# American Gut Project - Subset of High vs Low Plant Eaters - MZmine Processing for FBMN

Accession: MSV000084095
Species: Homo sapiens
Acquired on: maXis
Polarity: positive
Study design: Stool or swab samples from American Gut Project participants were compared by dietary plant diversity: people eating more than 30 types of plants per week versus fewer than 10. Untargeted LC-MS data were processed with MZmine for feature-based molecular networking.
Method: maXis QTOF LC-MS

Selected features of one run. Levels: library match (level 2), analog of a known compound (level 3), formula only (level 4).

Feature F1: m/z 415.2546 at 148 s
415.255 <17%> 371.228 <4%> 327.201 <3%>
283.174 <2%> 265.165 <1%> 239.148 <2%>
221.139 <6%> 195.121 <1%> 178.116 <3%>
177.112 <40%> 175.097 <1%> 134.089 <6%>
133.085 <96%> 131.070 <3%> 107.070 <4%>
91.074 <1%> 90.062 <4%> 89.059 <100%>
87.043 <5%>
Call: Nonaethylene glycol, C18H38O10, [M+H]+, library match (level 2). SMILES C(COCCOCCOCCOCCOCCOCCOCCO)OCCO. Belongs to Organic oxygen compounds > Organooxygen compounds.
Assigned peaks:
- 87.043 = C4H7O2+
- 89.059 = C4H9O2+
- 91.074 = C4H11O2+
- 107.070 = C4H11O3+
- 131.070 = C6H11O3+
- 133.085 = C6H13O3+
- 177.112 = C8H17O4+
- 195.121 = C8H19O5+
- 239.148 = C10H23O6+
- 415.255 = C18H39O10+ precursor

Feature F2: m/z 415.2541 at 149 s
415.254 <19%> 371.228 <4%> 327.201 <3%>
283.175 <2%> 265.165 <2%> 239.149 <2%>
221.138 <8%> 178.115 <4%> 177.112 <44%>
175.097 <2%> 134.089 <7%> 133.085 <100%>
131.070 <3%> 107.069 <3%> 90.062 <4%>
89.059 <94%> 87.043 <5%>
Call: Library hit: Nonaethylene glycol; C18H38O10; [M+H]+; OCCOCCOCCOCCOCCOCCOCCOCCOCCO. (Organooxygen compounds).
Assigned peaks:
- 87.043 = C4H7O2+
- 89.059 = C4H9O2+
- 107.069 = C4H11O3+
- 131.070 = C6H11O3+
- 133.085 = C6H13O3+
- 177.112 = C8H17O4+
- 415.254 = C18H39O10+ precursor

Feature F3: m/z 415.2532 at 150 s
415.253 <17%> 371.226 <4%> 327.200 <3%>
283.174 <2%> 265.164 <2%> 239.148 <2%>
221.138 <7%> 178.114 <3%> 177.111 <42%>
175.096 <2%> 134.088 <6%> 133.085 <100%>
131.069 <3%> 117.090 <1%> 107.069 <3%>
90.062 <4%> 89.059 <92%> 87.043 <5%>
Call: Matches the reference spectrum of Nonaethylene glycol. Formula C18H38O10, ion [M+H]+, structure OCCOCCOCCOCCOCCOCCOCCOCCOCCO. (Organic oxygen compounds > Organooxygen compounds).
Assigned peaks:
- 87.043 = C4H7O2+
- 89.059 = C4H9O2+
- 107.069 = C4H11O3+
- 131.069 = C6H11O3+
- 133.085 = C6H13O3+
- 175.096 = C8H15O4+
- 177.111 = C8H17O4+
- 221.138 = C10H21O5+
- 239.148 = C10H23O6+
- 283.174 = C12H27O7+
- 371.226 = C16H35O9+
- 415.253 = C18H39O10+ precursor

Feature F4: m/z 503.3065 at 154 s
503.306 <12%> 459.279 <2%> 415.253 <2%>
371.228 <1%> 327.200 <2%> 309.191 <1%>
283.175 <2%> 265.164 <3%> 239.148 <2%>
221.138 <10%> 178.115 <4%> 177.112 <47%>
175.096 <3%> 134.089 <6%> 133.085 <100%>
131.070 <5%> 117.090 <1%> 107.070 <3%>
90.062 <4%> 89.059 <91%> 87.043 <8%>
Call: [M+H]+ of undecaethylene glycol (C22H46O12); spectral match. C(COCCOCCOCCOCCOCCOCCO)OCCOCCOCCOCCO. Class: Organooxygen compounds.
Assigned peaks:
- 87.043 = C4H7O2+
- 89.059 = C4H9O2+
- 107.070 = C4H11O3+
- 117.090 = C6H13O2+
- 131.070 = C6H11O3+
- 133.085 = C6H13O3+
- 175.096 = C8H15O4+
- 177.112 = C8H17O4+
- 239.148 = C10H23O6+
- 327.200 = C14H31O8+
- 503.306 = C22H47O12+ precursor

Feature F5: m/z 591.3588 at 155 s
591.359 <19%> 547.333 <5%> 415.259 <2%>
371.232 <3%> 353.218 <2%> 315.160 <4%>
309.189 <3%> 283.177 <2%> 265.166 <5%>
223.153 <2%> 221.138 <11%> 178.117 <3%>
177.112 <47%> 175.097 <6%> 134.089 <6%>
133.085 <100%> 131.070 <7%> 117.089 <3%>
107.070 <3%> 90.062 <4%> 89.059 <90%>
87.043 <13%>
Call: C26H54O14, seen as [M+H]+. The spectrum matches HO-PEG13-OH, OCCOCCOCCOCCOCCOCCOCCOCCOCCOCCOCCOCCOCCO (MSI level 2).
Assigned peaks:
- 87.043 = C4H7O2+
- 89.059 = C4H9O2+
- 117.089 = C6H13O2+
- 131.070 = C6H11O3+
- 133.085 = C6H13O3+
- 177.112 = C8H17O4+
- 221.138 = C10H21O5+
- 223.153 = C10H23O5+
- 591.359 = C26H55O14+ precursor

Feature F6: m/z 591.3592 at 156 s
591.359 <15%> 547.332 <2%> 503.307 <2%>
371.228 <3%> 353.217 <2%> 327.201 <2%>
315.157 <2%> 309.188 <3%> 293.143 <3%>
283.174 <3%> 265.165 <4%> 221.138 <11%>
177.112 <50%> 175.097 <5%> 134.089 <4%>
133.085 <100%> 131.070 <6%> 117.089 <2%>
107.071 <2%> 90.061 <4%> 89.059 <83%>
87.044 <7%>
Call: C26H54O14, seen as [M+H]+. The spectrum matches HO-PEG13-OH, OCCOCCOCCOCCOCCOCCOCCOCCOCCOCCOCCOCCOCCO (MSI level 2).
Assigned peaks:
- 87.044 = C4H7O2+
- 89.059 = C4H9O2+
- 117.089 = C6H13O2+
- 131.070 = C6H11O3+
- 133.085 = C6H13O3+
- 315.157 = C19H23O4+
- 591.359 = C26H55O14+ precursor

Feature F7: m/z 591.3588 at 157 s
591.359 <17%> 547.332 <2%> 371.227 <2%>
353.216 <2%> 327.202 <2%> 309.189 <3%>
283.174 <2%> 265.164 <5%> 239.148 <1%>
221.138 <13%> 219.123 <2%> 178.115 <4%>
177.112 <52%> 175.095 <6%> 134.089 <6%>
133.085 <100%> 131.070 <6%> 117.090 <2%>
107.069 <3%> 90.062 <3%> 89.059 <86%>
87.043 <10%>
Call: C26H54O14, seen as [M+H]+. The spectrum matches HO-PEG13-OH, OCCOCCOCCOCCOCCOCCOCCOCCOCCOCCOCCOCCOCCO (MSI level 2).
Assigned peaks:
- 87.043 = C4H7O2+
- 89.059 = C4H9O2+
- 117.090 = C6H13O2+
- 131.070 = C6H11O3+
- 133.085 = C6H13O3+
- 175.095 = C8H15O4+
- 177.112 = C8H17O4+
- 265.164 = C12H25O6+
- 591.359 = C26H55O14+ precursor

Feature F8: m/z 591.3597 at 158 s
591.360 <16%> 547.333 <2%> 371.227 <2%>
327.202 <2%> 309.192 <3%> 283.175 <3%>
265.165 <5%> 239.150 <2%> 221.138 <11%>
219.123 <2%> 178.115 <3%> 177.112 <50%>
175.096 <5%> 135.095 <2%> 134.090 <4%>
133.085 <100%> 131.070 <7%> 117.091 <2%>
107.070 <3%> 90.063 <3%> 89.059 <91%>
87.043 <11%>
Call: C26H54O14, seen as [M+H]+. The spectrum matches HO-PEG13-OH, O(CCOCCOCCOCCOCCO)CCOCCOCCOCCOCCOCCOCCOCCO (MSI level 2).
Assigned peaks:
- 87.043 = C4H7O2+
- 89.059 = C4H9O2+
- 131.070 = C6H11O3+
- 133.085 = C6H13O3+
- 175.096 = C8H15O4+
- 177.112 = C8H17O4+
- 591.360 = C26H55O14+ precursor

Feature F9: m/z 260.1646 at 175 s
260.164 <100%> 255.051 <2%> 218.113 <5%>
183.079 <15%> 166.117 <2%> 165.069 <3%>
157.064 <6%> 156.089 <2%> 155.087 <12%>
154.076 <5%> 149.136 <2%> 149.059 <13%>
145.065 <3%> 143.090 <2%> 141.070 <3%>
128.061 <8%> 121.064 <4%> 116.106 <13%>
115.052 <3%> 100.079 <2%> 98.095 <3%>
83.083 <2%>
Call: Likely formula C16H21NO2 ([M+H]+, ion C16H22NO2+).
Assigned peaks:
- 116.106 = C6H14NO+
- 121.064 = C8H9O+
- 128.061 = C10H8+•
- 149.059 = C9H9O2+
- 154.076 = C12H10+•
- 157.064 = C11H9O+
- 165.069 = C13H9+
- 183.079 = C13H11O+
- 260.164 = C16H22NO2+ precursor

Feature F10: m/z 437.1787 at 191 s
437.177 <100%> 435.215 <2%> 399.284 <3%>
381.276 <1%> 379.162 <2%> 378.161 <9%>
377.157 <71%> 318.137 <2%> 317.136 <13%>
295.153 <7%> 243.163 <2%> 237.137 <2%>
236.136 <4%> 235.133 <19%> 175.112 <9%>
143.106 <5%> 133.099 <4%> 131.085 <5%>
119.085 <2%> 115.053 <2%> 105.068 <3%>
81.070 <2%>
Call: Likely formula C20H30O9 ([M+Na]+, ion C20H30NaO9+). Likely class: Carboxylic acids and derivatives.
Assigned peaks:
- 131.085 = C10H11+
- 143.106 = C8H15O2+
- 295.153 = C16H23O5+
- 317.136 = C18H21O5+
- 377.157 = C20H25O7+
- 437.177 = C20H30NaO9+ precursor
Candidates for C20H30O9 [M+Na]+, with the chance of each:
- 11% C=C(CCOC(C)=O)CC1CC(OC(C)=O)C(OC(C)=O)C(CCOC(C)=O)O1
- 9% CC(=O)OC(C)CC(CC(CC1CC2CC(CC(=O)O2)O1)OC(C)=O)OC(C)=O (in silico)
- 5% CC(=O)OC(C)CC(CC(CC1CC(OC(C)=O)C=CO1)OC(C)=O)OC(C)=O (in silico)
- 4% C=CC(CC(COC(C)=O)OC(C)=O)OC(C=C)CC(COC(C)=O)OC(C)=O
- 71% something else

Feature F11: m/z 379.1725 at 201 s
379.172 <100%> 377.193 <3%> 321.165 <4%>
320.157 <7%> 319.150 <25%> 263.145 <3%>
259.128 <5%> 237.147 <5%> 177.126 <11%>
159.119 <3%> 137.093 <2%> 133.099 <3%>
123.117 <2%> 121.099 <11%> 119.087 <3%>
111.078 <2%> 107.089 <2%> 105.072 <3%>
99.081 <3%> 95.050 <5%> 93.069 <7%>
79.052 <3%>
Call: The ion is C18H28NaO7+.
Assigned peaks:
- 93.069 = C7H9+
- 99.081 = C6H11O+
- 111.078 = C5H12NaO+
- 137.093 = C7H14NaO+
- 177.126 = C12H17O+
- 237.147 = C14H21O3+
- 259.128 = C14H20NaO3+
- 319.150 = C16H24NaO5+
- 320.157 = C16H25NaO5+•
- 321.165 = C16H26NaO5+
- 379.172 = C18H28NaO7+ precursor

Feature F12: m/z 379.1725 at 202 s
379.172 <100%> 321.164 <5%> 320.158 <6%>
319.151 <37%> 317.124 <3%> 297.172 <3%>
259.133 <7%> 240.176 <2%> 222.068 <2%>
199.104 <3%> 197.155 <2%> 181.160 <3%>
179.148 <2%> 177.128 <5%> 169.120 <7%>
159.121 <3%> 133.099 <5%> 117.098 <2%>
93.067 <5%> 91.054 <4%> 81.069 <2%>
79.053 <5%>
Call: The ion is C18H28NaO7+.
Assigned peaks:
- 79.053 = C6H7+
- 81.069 = C6H9+
- 91.054 = C7H7+
- 319.151 = C18H23O5+
- 320.158 = C16H25NaO5+•
- 321.164 = C16H26NaO5+
- 379.172 = C18H28NaO7+ precursor
